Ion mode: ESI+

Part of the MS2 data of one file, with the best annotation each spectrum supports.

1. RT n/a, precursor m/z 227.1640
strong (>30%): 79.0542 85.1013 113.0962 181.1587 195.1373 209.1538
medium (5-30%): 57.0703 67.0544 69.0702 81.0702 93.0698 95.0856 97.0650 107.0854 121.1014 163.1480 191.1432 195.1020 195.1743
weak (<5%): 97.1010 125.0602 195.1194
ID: C13H23O3+; most likely C13H22O3 as [M+H]+. No structure assigned. Confidence 0.81.
Peak assignments: 57.0703: C4H9+ | 67.0544: C5H7+ | 69.0702: C5H9+ | 79.0542: C6H7+ | 81.0702: C6H9+ | 85.1013: C6H13+ | 93.0698: C7H9+ | 95.0856: C7H11+ | 97.0650: C6H9O+ | 97.1010: C7H13+ | 107.0854: C8H11+ | 113.0962: C7H13O+ | 121.1014: C9H13+ | 125.0602: C7H9O2+ | 163.1480: C12H19+ (loss of CH2O2 + H2O) | 181.1587: C12H21O+ (loss of CH2O2) | 191.1432: C13H19O+ (loss of 2 H2O) | 195.1373: C12H19O2+ (loss of CH4O) | 209.1538: C13H21O2+ (loss of H2O)

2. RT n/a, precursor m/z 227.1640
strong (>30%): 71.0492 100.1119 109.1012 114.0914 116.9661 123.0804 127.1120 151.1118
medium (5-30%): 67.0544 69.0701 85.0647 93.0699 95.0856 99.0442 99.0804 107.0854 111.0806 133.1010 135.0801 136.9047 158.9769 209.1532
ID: C13H23O3+; most likely C13H22O3 as [M+H]+. No structure assigned. Confidence 0.90.
Peak assignments: 67.0544: C5H7+ | 69.0701: C5H9+ | 71.0492: C4H7O+ | 85.0647: C5H9O+ | 93.0699: C7H9+ | 95.0856: C7H11+ | 99.0442: C5H7O2+ | 99.0804: C6H11O+ | 107.0854: C8H11+ | 109.1012: C8H13+ | 111.0806: C7H11O+ | 123.0804: C8H11O+ | 127.1120: C8H15O+ | 133.1010: C10H13+ (loss of C3H10O3) | 151.1118: C10H15O+ (loss of C3H8O2) | 209.1532: C13H21O2+ (loss of H2O)

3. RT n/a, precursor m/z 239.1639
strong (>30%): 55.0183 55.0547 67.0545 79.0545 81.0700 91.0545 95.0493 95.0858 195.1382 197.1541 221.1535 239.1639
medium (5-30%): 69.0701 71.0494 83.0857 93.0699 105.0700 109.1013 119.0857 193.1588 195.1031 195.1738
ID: Ion formula C14H23O3+; adduct and structure open. Confidence 0.98.
Peak assignments: 55.0183: C3H3O+ | 55.0547: C4H7+ | 67.0545: C5H7+ | 69.0701: C5H9+ | 71.0494: C4H7O+ | 79.0545: C6H7+ | 81.0700: C6H9+ | 83.0857: C6H11+ | 91.0545: C7H7+ | 93.0699: C7H9+ | 95.0493: C6H7O+ | 95.0858: C7H11+ | 105.0700: C8H9+ | 109.1013: C8H13+ | 119.0857: C9H11+ | 193.1588: C13H21O+ (loss of CH2O2) | 195.1382: C12H19O2+ (loss of C2H4O) | 195.1738: C13H23O+ (loss of CO2) | 197.1541: C12H21O2+ (loss of C2H2O) | 221.1535: C14H21O2+ (loss of H2O) | 239.1639: C14H23O3+ precursor

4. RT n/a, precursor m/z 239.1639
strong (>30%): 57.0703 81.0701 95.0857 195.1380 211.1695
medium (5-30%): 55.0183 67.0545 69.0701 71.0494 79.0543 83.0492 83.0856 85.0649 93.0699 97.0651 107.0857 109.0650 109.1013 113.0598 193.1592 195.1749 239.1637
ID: Ion formula C14H23O3+; adduct and structure open. Confidence 0.99.
Peak assignments: 55.0183: C3H3O+ | 57.0703: C4H9+ | 67.0545: C5H7+ | 69.0701: C5H9+ | 71.0494: C4H7O+ | 79.0543: C6H7+ | 81.0701: C6H9+ | 83.0492: C5H7O+ | 83.0856: C6H11+ | 85.0649: C5H9O+ | 93.0699: C7H9+ | 95.0857: C7H11+ | 97.0651: C6H9O+ | 107.0857: C8H11+ | 109.0650: C7H9O+ | 109.1013: C8H13+ | 113.0598: C6H9O2+ | 193.1592: C13H21O+ (loss of CH2O2) | 195.1380: C12H19O2+ (loss of C2H4O) | 195.1749: C13H23O+ (loss of CO2) | 211.1695: C13H23O2+ (loss of CO) | 239.1637: C14H23O3+ precursor

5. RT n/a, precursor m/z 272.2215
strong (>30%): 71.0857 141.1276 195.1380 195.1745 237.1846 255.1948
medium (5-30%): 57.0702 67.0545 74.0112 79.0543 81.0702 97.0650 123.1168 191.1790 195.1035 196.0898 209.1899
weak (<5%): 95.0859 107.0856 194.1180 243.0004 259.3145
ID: Ion formula C15H30NO3+; adduct and structure open. Confidence 1.00.
Peak assignments: 57.0702: C4H9+ | 67.0545: C5H7+ | 71.0857: C5H11+ | 79.0543: C6H7+ | 81.0702: C6H9+ | 95.0859: C7H11+ | 97.0650: C6H9O+ | 107.0856: C8H11+ | 123.1168: C9H15+ | 141.1276: C9H17O+ | 191.1790: C14H23+ (loss of CH7NO3) | 195.1380: C12H19O2+ (loss of C3H11NO) | 195.1745: C13H23O+ (loss of C2H7NO2) | 209.1899: C14H25O+ (loss of CH5NO2) | 237.1846: C15H25O2+ (loss of H2O + NH3) | 255.1948: C15H27O3+ (loss of NH3)

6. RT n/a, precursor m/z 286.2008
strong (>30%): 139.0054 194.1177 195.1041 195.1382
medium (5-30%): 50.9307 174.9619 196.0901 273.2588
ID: No confident match or formula.

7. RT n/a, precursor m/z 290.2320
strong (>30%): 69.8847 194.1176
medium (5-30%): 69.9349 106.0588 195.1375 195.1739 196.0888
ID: No annotation.
